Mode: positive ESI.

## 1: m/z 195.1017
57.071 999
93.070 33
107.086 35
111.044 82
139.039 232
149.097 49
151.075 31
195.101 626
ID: Ion C11H15O3+, likely [M+H]+ of C11H14O3; structure open. RT 457 s.
Peak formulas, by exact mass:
m/z 195.101 C11H15O3+ precursor
m/z 149.097 C10H13O+ loss of CH2O2
m/z 139.039 C7H7O3+ loss of C4H8
m/z 111.044 C6H7O2+ loss of C5H8O
m/z 57.071 C4H9+

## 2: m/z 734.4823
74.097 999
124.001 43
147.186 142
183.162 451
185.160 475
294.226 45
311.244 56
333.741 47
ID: No annotation. RT 456 s.

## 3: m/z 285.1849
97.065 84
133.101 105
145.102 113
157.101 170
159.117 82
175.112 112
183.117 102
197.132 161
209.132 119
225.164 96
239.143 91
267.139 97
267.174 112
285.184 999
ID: Ion formula C19H25O2+; adduct and structure open. RT 502 s.
Possible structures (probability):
25% Androsta-4,6-diene-3,17-dione, CC12CCC3C(C=CC4=CC(=O)CCC43C)C1CCC2=O as [M+H]+
4% 6beta-hydroxyandrost-4-ene-3,17-dione, CC12CCC3C(CC(O)C4=CC(=O)CCC43C)C1CCC2=O as [M+H-H2O]+
3% CC12CCC3C4(C)CCC(=O)C=C4CCC3(O)C1CCC2=O as [M+H-H2O]+
68% not listed
Peak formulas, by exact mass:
m/z 285.184 C19H25O2+ precursor
m/z 267.174 C19H23O+ loss of H2O
m/z 239.143 C17H19O+ loss of C2H6O
m/z 225.164 C17H21+ loss of C2H4O2
m/z 209.132 C16H17+ loss of C3H8O2
m/z 197.132 C15H17+ loss of C4H8O2
m/z 183.117 C14H15+
m/z 175.112 C12H15O+
m/z 159.117 C12H15+
m/z 157.101 C12H13+
m/z 145.102 C11H13+
m/z 133.101 C10H13+
m/z 97.065 C6H9O+

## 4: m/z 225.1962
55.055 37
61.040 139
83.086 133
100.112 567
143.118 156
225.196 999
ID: Dicyclohexylurea, O=C(NC1CCCCC1)NC1CCCCC1; C13H24N2O, [M+H]+. No standard was run. RT 474 s.
Possible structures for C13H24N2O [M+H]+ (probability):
99% Dicyclohexylurea, O=C(NC1CCCCC1)NC1CCCCC1
1% not listed
Peak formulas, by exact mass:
m/z 225.196 C13H25N2O+ precursor
m/z 143.118 C7H15N2O+ (*NC(=O)NC1CCCCC1)
m/z 100.112 C6H14N+ (*NC1CCCCC1)
m/z 83.086 C6H11+ (*C1CCCCC1)
m/z 55.055 C4H7+

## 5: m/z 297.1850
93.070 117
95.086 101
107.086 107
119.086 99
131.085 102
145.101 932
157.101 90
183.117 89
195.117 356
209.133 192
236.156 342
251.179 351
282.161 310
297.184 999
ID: Ion formula C20H25O2+; adduct and structure open. RT 436 s.
Peak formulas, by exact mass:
m/z 297.184 C20H25O2+ precursor
m/z 236.156 C18H20+•
m/z 209.133 C16H17+ loss of C4H8O2
m/z 195.117 C15H15+
m/z 183.117 C14H15+
m/z 157.101 C12H13+
m/z 145.101 C11H13+
m/z 131.085 C10H11+
m/z 119.086 C9H11+
m/z 107.086 C8H11+
m/z 95.086 C7H11+
m/z 93.070 C7H9+

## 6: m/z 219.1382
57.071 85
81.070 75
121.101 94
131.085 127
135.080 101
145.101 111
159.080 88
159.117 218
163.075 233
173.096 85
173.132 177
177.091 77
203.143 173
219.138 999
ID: Ion formula C14H19O2+; adduct and structure open. RT 488 s.
Peak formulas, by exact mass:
m/z 219.138 C14H19O2+ precursor
m/z 177.091 C11H13O2+ loss of C3H6
m/z 173.096 C12H13O+ loss of C2H6O
m/z 163.075 C10H11O2+ loss of C4H8
m/z 159.117 C12H15+ loss of C2H4O2
m/z 159.080 C11H11O+ loss of C3H8O
m/z 145.101 C11H13+ loss of C3H6O2
m/z 135.080 C9H11O+ loss of C5H8O
m/z 131.085 C10H11+ loss of C4H8O2
m/z 121.101 C9H13+ loss of C5H6O2
m/z 81.070 C6H9+
m/z 57.071 C4H9+

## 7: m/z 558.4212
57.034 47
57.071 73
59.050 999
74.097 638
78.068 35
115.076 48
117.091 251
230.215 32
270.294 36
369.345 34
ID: Ion formula C27H60NO10+; adduct and structure open. Likely class: Organooxygen compounds. RT 460 s.
Peak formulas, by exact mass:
m/z 117.091 C6H13O2+
m/z 115.076 C6H11O2+
m/z 59.050 C3H7O+
m/z 57.071 C4H9+
m/z 57.034 C3H5O+

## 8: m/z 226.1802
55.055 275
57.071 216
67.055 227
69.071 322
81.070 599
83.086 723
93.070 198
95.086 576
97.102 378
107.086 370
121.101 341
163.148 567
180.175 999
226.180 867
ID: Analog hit: FA 13:1;O2 | [M+H-H2O]+ | delta -0.9840 | +HN -O. That gives C13H24NO2+. Suggests O replaced by NH (such as acid to amide). The formula is firmer than the structure. RT 506 s.
Peak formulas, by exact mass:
m/z 226.180 C13H24NO2+ precursor
m/z 180.175 C12H22N+ loss of CH2O2
m/z 163.148 C12H19+ loss of CH5NO2
m/z 121.101 C9H13+
m/z 107.086 C8H11+
m/z 97.102 C7H13+
m/z 95.086 C7H11+
m/z 93.070 C7H9+
m/z 83.086 C6H11+
m/z 81.070 C6H9+
m/z 69.071 C5H9+
m/z 67.055 C5H7+
m/z 57.071 C4H9+
m/z 55.055 C4H7+

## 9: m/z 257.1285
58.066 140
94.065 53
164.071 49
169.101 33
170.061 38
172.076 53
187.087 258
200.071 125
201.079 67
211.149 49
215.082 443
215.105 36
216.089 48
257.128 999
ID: Level 2: IPPD-Q | C15H16N2O2 | [M+H]+ | CC(C)NC1=CC(=O)C(Nc2ccccc2)=CC1=O Isomers are not excluded. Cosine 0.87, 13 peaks. RT 494 s.
Peak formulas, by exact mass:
m/z 257.128 C15H17N2O2+ precursor
m/z 216.089 C12H12N2O2+•
m/z 215.082 C12H11N2O2+ loss of C3H6
m/z 201.079 C12H11NO2+•
m/z 200.071 C12H10NO2+ (*C1=CC(=O)C(Nc2ccccc2)=CC1=O)
m/z 187.087 C11H11N2O+ loss of C4H6O
m/z 172.076 C11H10NO+ loss of C4H7NO
m/z 170.061 C11H8NO+ loss of C4H9NO
m/z 164.071 C9H10NO2+ (*C1=CC(=O)C(NC(C)C)=CC1=O)
m/z 94.065 C6H8N+ (*Nc1ccccc1)
m/z 58.066 C3H8N+

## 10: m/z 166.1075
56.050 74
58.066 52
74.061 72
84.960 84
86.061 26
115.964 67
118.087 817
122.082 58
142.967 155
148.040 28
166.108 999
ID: Ion formula C6H16NO4+; adduct and structure open. RT 480 s.
Possible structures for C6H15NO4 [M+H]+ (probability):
48% 2-hydroxy-N,N-bis(2-hydroxyethyl)ethanamine oxide, [O-][N+](CCO)(CCO)CCO
52% not listed
Peak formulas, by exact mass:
m/z 166.108 C6H16NO4+ precursor
m/z 122.082 C4H12NO3+ loss of C2H4O
m/z 118.087 C5H12NO2+ loss of CH4O2
m/z 74.061 C3H8NO+ loss of C3H8O3
m/z 58.066 C3H8N+
m/z 56.050 C3H6N+

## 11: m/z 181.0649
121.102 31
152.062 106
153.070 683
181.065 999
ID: Ion formula C13H9O+; adduct and structure open. RT 440 s.
Peak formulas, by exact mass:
m/z 181.065 C13H9O+ precursor
m/z 153.070 C12H9+ loss of CO
m/z 152.062 C12H8+•

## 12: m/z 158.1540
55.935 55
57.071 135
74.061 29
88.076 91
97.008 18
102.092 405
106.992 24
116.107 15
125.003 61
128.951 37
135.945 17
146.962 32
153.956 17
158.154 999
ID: Ion formula C9H20NO+; adduct and structure open. RT 435 s.
Peak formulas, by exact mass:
m/z 158.154 C9H20NO+ precursor
m/z 102.092 C5H12NO+ loss of C4H8
m/z 88.076 C4H10NO+ loss of C5H10
m/z 74.061 C3H8NO+ loss of C6H12
m/z 57.071 C4H9+

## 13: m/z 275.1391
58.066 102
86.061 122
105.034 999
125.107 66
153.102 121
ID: Best ion formula, uncertain: C15H19N2O3+. RT 450 s.
Peak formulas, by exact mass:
m/z 153.102 C8H13N2O+
m/z 125.107 C7H13N2+
m/z 105.034 C7H5O+
m/z 86.061 C4H8NO+
m/z 58.066 C3H8N+

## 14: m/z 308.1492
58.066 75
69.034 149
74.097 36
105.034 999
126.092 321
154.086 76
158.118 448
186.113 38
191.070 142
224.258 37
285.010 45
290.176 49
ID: Ion formula C16H22NO5+; adduct and structure open. Likely class: Carboxylic acids and derivatives. RT 464 s.
Peak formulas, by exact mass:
m/z 191.070 C11H11O3+
m/z 158.118 C8H16NO2+
m/z 154.086 C8H12NO2+
m/z 126.092 C7H12NO+
m/z 105.034 C7H5O+
m/z 69.034 C4H5O+
m/z 58.066 C3H8N+

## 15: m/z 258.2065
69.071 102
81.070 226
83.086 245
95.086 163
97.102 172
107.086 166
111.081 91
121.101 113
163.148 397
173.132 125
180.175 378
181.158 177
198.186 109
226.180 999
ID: Ion C14H28NO3+, likely [M+H]+ of C14H27NO3; structure open. RT 507 s.
Possible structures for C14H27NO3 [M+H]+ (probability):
9% COC(=O)CCCCCCCCCCCC(N)=O (in silico)
3% 14-amino-14-oxotetradecanoic acid, NC(=O)CCCCCCCCCCCCC(=O)O (in silico)
88% not listed
Peak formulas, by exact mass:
m/z 226.180 C13H24NO2+ loss of CH4O
m/z 198.186 C12H24NO+ loss of C2H4O2
m/z 181.158 C12H21O+ loss of C2H7NO2
m/z 180.175 C12H22N+ loss of C2H6O3
m/z 173.132 C13H17+ loss of CH11NO3
m/z 163.148 C12H19+ loss of C2H9NO3
m/z 121.101 C9H13+
m/z 111.081 C7H11O+
m/z 107.086 C8H11+
m/z 97.102 C7H13+
m/z 95.086 C7H11+
m/z 83.086 C6H11+
m/z 81.070 C6H9+
m/z 69.071 C5H9+

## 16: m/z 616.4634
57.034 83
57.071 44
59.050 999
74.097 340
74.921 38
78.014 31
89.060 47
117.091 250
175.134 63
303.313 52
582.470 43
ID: Ion formula C30H66NO11+; adduct and structure open. RT 497 s.
Peak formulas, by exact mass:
m/z 175.134 C9H19O3+
m/z 117.091 C6H13O2+
m/z 89.060 C4H9O2+
m/z 59.050 C3H7O+
m/z 57.071 C4H9+
m/z 57.034 C3H5O+

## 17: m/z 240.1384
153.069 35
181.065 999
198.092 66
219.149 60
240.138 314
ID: Ion formula C16H18NO+; adduct and structure open. RT 468 s.
Peak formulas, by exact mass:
m/z 240.138 C16H18NO+ precursor
m/z 198.092 C13H12NO+ loss of C3H6
m/z 181.065 C13H9O+ loss of C3H9N

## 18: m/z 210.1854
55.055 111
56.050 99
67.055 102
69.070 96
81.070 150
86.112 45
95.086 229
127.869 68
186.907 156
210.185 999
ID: Ion formula C13H24NO+; adduct and structure open. RT 505 s.
Possible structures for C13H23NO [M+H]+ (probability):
12% CC(=O)CCCCCCCCCCC#N (in silico)
6% N-prop-2-ynyldecanamide, C#CCNC(=O)CCCCCCCCC
5% N-[(2E,4E)-dodeca-2,4-dienyl]formamide, CCCCCCCC=CC=CCNC=O
77% not listed
Peak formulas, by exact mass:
m/z 210.185 C13H24NO+ precursor
m/z 95.086 C7H11+
m/z 81.070 C6H9+
m/z 69.070 C5H9+
m/z 67.055 C5H7+
m/z 56.050 C3H6N+
m/z 55.055 C4H7+

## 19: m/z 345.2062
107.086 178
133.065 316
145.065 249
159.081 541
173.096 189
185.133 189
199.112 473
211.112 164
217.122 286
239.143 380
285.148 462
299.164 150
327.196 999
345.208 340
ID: Ion formula C21H29O4+; adduct and structure open. RT 481 s.
Peak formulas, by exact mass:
m/z 345.208 C21H29O4+ precursor
m/z 327.196 C21H27O3+ loss of H2O
m/z 299.164 C19H23O3+ loss of C2H6O
m/z 285.148 C18H21O3+ loss of C3H8O
m/z 239.143 C17H19O+
m/z 217.122 C14H17O2+
m/z 211.112 C15H15O+
m/z 199.112 C14H15O+
m/z 185.133 C14H17+
m/z 173.096 C12H13O+
m/z 159.081 C11H11O+
m/z 145.065 C10H9O+
m/z 133.065 C9H9O+
m/z 107.086 C8H11+

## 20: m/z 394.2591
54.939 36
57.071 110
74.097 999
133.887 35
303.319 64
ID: Ion formula C22H36NO5+; adduct and structure open. RT 478 s.
Peak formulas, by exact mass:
m/z 74.097 C4H12N+
m/z 57.071 C4H9+

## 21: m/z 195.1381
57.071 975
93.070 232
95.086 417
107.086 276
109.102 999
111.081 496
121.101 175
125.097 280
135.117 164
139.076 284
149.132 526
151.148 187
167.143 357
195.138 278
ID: Ion formula C12H19O2+; adduct and structure open. RT 464 s.
Peak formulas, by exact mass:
m/z 195.138 C12H19O2+ precursor
m/z 167.143 C11H19O+ loss of CO
m/z 151.148 C11H19+ loss of CO2
m/z 149.132 C11H17+ loss of CH2O2
m/z 139.076 C8H11O2+ loss of C4H8
m/z 135.117 C10H15+ loss of C2H4O2
m/z 125.097 C8H13O+ loss of C4H6O
m/z 121.101 C9H13+ loss of C3H6O2
m/z 111.081 C7H11O+ loss of C5H8O
m/z 109.102 C8H13+ loss of C4H6O2
m/z 107.086 C8H11+ loss of C4H8O2
m/z 95.086 C7H11+
m/z 93.070 C7H9+
m/z 57.071 C4H9+

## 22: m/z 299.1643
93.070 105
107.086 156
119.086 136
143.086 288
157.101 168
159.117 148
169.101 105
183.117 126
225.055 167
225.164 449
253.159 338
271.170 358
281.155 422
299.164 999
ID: Ion formula C19H23O3+; adduct and structure open. RT 457 s.
Peak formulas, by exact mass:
m/z 299.164 C19H23O3+ precursor
m/z 281.155 C19H21O2+ loss of H2O
m/z 271.170 C18H23O2+ loss of CO
m/z 253.159 C18H21O+ loss of CH2O2
m/z 225.164 C17H21+ loss of C2H2O3
m/z 183.117 C14H15+
m/z 169.101 C13H13+
m/z 159.117 C12H15+
m/z 157.101 C12H13+
m/z 143.086 C11H11+
m/z 119.086 C9H11+
m/z 107.086 C8H11+
m/z 93.070 C7H9+

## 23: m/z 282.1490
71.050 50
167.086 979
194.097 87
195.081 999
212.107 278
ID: Ion C18H20NO2+, likely [M+H]+ of C18H19NO2; structure open. RT 507 s.
Possible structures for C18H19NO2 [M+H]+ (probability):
7% CCCC(=O)NC(C(=O)c1ccccc1)c1ccccc1 (in silico)
5% 2-methyl-N-(2-oxo-1,2-diphenylethyl)propanamide, CC(C)C(=O)NC(C(=O)c1ccccc1)c1ccccc1
88% not listed
Peak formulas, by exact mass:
m/z 212.107 C14H14NO+ loss of C4H6O
m/z 195.081 C14H11O+ loss of C4H9NO
m/z 194.097 C14H12N+ loss of C4H8O2
m/z 167.086 C13H11+
m/z 71.050 C4H7O+

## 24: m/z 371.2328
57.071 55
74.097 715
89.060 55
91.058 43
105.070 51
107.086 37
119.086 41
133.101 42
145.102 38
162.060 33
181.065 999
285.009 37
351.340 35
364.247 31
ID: Best ion formula, uncertain: C22H31N2O3+. RT 482 s.
Peak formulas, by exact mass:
m/z 181.065 C13H9O+
m/z 133.101 C10H13+
m/z 119.086 C9H11+
m/z 105.070 C8H9+
m/z 74.097 C4H12N+
m/z 57.071 C4H9+

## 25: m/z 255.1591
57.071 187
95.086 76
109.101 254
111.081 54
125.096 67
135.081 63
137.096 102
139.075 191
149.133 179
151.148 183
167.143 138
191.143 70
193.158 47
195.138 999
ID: Ion formula C14H23O4+; adduct and structure open. RT 463 s.
Peak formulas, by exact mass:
m/z 195.138 C12H19O2+ loss of C2H4O2
m/z 193.158 C13H21O+ loss of CH2O3
m/z 191.143 C13H19O+ loss of CH2O2 + H2O
m/z 167.143 C11H19O+ loss of C3H4O3
m/z 151.148 C11H19+
m/z 149.133 C11H17+
m/z 139.075 C8H11O2+
m/z 137.096 C9H13O+
m/z 135.081 C9H11O+
m/z 125.096 C8H13O+
m/z 111.081 C7H11O+
m/z 109.101 C8H13+
m/z 95.086 C7H11+
m/z 57.071 C4H9+

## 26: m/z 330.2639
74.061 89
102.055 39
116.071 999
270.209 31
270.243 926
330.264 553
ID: Ion formula C18H36NO4+; adduct and structure open. Likely class: Carboxylic acids and derivatives. RT 451 s.
Possible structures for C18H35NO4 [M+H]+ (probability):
7% 3-[2-carboxyethyl(dodecyl)amino]propanoic acid, CCCCCCCCCCCCN(CCC(=O)O)CCC(=O)O
5% CCCCCCCCCCCCNC(C(=O)O)C(C)OC(C)=O
88% not listed
Peak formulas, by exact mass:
m/z 330.264 C18H36NO4+ precursor
m/z 270.243 C16H32NO2+ loss of C2H4O2
m/z 116.071 C5H10NO2+
m/z 74.061 C3H8NO+

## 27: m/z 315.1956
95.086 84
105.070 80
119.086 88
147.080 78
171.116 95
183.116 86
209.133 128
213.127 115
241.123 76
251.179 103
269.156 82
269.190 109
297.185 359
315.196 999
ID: Ion formula C20H27O3+; adduct and structure open. RT 486 s.
Peak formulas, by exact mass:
m/z 315.196 C20H27O3+ precursor
m/z 297.185 C20H25O2+ loss of H2O
m/z 269.190 C19H25O+ loss of CH2O2
m/z 251.179 C19H23+ loss of CH2O2 + H2O
m/z 241.123 C16H17O2+ loss of C4H10O
m/z 209.133 C16H17+
m/z 171.116 C13H15+
m/z 147.080 C10H11O+
m/z 119.086 C9H11+
m/z 105.070 C8H9+
m/z 95.086 C7H11+

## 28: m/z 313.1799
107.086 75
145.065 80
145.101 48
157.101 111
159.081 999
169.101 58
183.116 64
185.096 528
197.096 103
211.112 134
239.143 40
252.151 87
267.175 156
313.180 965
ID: Ion formula C20H25O3+; adduct and structure open. RT 445 s.
Peak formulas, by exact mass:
m/z 313.180 C20H25O3+ precursor
m/z 267.175 C19H23O+ loss of CH2O2
m/z 239.143 C17H19O+ loss of C3H6O2
m/z 211.112 C15H15O+
m/z 197.096 C14H13O+
m/z 185.096 C13H13O+
m/z 169.101 C13H13+
m/z 159.081 C11H11O+
m/z 157.101 C12H13+
m/z 145.101 C11H13+
m/z 145.065 C10H9O+
m/z 107.086 C8H11+

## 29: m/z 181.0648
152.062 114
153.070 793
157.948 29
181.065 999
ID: Ion formula C13H9O+; adduct and structure open. RT 483 s.
Peak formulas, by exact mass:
m/z 181.065 C13H9O+ precursor
m/z 153.070 C12H9+ loss of CO
m/z 152.062 C12H8+•

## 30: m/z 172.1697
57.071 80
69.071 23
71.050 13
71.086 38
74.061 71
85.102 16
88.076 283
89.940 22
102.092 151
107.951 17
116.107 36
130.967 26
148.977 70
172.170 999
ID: Ion C10H22NO+, likely [M+H]+ of C10H21NO; structure open. RT 495 s.
Possible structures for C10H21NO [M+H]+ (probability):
49% Decanamide, CCCCCCCCCC(N)=O
51% not listed
Peak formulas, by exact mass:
m/z 172.170 C10H22NO+ precursor
m/z 116.107 C6H14NO+ loss of C4H8
m/z 102.092 C5H12NO+ loss of C5H10
m/z 88.076 C4H10NO+ loss of C6H12
m/z 85.102 C6H13+ loss of C4H9NO
m/z 74.061 C3H8NO+ loss of C7H14
m/z 71.086 C5H11+
m/z 71.050 C4H7O+
m/z 69.071 C5H9+
m/z 57.071 C4H9+

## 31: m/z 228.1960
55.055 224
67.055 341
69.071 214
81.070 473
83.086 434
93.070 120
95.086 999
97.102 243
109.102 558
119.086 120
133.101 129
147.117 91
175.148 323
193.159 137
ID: Ion formula C13H26NO2+; adduct and structure open. RT 453 s.
Peak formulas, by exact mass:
m/z 193.159 C13H21O+ loss of H2O + NH3
m/z 175.148 C13H19+ loss of 2 H2O + NH3
m/z 147.117 C11H15+ loss of C2H11NO2
m/z 133.101 C10H13+ loss of C3H13NO2
m/z 119.086 C9H11+
m/z 109.102 C8H13+
m/z 97.102 C7H13+
m/z 95.086 C7H11+
m/z 93.070 C7H9+
m/z 83.086 C6H11+
m/z 81.070 C6H9+
m/z 69.071 C5H9+
m/z 67.055 C5H7+
m/z 55.055 C4H7+

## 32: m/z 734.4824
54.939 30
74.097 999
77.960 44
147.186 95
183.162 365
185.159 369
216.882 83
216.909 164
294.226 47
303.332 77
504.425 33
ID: Unknown. RT 496 s.

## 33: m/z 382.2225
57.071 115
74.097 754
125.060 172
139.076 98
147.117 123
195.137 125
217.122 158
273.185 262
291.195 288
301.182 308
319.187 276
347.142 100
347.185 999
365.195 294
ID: Ion formula C20H32NO6+; adduct and structure open. RT 446 s.
Peak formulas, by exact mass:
m/z 347.185 C20H27O5+ loss of H2O + NH3
m/z 301.182 C19H25O3+ loss of CH7NO3
m/z 273.185 C18H25O2+
m/z 147.117 C11H15+
m/z 139.076 C8H11O2+
m/z 125.060 C7H9O2+
m/z 57.071 C4H9+

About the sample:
Source given for the study: environmental samples
Instrument: Q Exactive HF
Preparation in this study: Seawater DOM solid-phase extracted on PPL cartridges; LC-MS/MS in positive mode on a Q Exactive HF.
Sample metadata: method: LC-MS/MS positive mode, Q Exactive HF; extract: PPL solid-phase extraction; material: seawater dissolved organic matter; setting: incubation experiment E3
Project: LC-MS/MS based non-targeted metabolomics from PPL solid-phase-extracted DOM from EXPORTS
